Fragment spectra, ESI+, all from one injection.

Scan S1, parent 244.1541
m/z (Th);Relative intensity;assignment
67.0549;83;C5H7+
114.0916;1000;C6H12NO+
226.1436;41;C12H20NO3+ (loss of H2O)
244.1543;95;precursor
Interpretation: Composition C12H22NO4+; not identified further. RT = 3.2 min Collision energy 35.

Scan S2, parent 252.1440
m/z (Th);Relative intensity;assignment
62.9824;292;
101.0602;137;C5H9O2+
104.8617;71;
111.0444;163;C6H7O2+
129.0549;82;C6H9O3+
136.0618;1000;
141.9925;88;
155.0704;110;C8H11O3+ (loss of C2H11NO3)
173.0808;419;C8H13O4+ (loss of C2H9NO2)
217.1070;612;C10H17O5+ (loss of H2O + NH3)
226.7583;96;
231.0805;74;
Interpretation: Composition C10H22NO6+; not identified further. This ion alone may not settle the call. RT = 3.2 min Collision energy 35.

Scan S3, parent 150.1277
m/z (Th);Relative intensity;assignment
88.0761;6;
121.0888;9;C8H11N+•
132.1021;11;
135.1042;25;C9H13N+•
150.1277;1000;precursor
Interpretation: Composition C10H16N+; not identified further. RT = 3.3 min Collision energy 35.

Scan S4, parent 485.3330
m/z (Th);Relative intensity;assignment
96.0812;79;C6H10N+
114.0916;1000;C6H12NO+
131.1179;48;C6H15N2O+
209.1650;47;C12H21N2O+
220.8145;32;
226.1918;39;
227.1753;253;C12H23N2O2+
228.1593;180;C12H22NO3+
244.2018;55;C12H26N3O2+
340.2593;225;
341.2437;135;C18H33N2O4+
467.3230;204;C24H43N4O5+ (loss of H2O)
468.3071;47;C24H42N3O6+ (loss of NH3)
485.3336;610;precursor
Interpretation: C24H45N4O6+; most likely C24H44N4O6 as [M+H]+. No structure assigned. Class: Carboxylic acids and derivatives. RT = 3.3 min Collision energy 35.

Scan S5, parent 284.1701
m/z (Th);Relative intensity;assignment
55.0186;43;C3H3O+
73.0291;205;C3H5O2+
89.0602;90;C4H9O2+
99.0445;1000;C5H7O2+
117.0548;151;C5H9O3+
133.0859;31;
161.0809;114;
218.9020;44;
239.1389;79;
249.1333;197;C11H21O6+ (loss of H2O + NH3)
267.1436;162;C11H23O7+ (loss of NH3)
Interpretation: Composition C11H26NO7+; not identified further. RT = 3.2 min Collision energy 35.

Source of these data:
Mass spectrometer: Q Exactive
Treatment: 13C7,15N-labelled homarine
Dose: 90 nM
Method: HILIC positive mode DDA
Latitude and longitude as deposited: 48.15 N, 123.01 W
Time: 0 hours
Material: marine particulate matter on filter
Setting: Puget Sound seawater, 8 m depth, summer
Title: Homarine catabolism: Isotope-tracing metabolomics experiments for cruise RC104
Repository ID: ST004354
